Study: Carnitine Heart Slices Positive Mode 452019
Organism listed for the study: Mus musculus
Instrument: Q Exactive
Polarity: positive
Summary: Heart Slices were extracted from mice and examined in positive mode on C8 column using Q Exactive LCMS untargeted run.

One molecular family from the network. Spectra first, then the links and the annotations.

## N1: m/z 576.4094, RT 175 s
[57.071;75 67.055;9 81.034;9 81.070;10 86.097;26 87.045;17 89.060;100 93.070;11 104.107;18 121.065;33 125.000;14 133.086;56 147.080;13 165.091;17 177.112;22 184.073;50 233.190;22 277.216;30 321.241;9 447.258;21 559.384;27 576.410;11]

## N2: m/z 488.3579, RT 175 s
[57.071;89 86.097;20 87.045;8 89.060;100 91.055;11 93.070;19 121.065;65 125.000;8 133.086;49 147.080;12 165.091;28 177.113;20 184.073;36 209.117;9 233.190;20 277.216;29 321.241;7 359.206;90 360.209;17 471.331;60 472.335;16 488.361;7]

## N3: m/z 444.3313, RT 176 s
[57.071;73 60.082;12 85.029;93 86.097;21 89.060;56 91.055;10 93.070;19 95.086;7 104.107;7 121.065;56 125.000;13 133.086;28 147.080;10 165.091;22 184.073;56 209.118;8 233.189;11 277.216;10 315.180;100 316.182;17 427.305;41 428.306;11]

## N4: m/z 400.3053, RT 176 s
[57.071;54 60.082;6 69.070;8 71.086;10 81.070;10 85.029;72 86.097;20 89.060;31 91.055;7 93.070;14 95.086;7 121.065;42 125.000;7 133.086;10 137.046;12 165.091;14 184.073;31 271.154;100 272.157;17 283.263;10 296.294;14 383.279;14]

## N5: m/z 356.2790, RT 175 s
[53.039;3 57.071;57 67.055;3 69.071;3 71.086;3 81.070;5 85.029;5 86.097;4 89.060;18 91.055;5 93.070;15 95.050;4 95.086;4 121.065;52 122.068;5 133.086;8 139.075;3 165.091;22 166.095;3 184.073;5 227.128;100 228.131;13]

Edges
N4 to N3: +44.026, +C2H4O
N5 to N4: +44.026, +C2H4O
N3 to N2: +44.027, +C2H4O
N2 to N1: +88.051, +C4H8O2

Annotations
N4: acylcarnitine; CAR 15:1;O; C22H41NO5; [M+H]+.
N3: Assigned ions: 427.305 C24H43O6+, 165.091 C10H13O2+, 121.065 C8H9O+, 86.097 C5H12N+, 85.029 C4H5O2+, 57.071 C4H9+. Fragments are those of a acylcarnitine. Mass fits CAR 17:1;O2, C24H45NO6, as [M+H]+.
N5: Assigned ions: 227.128 C12H19O4+, 57.071 C4H9+. Composition C20H38NO4+; not identified further. Likely class: Benzene and substituted derivatives.
N2: Precursor ion composition C26H50NO7+; no structure assigned.
N1: Precursor ion composition C30H58NO9+; no structure assigned.
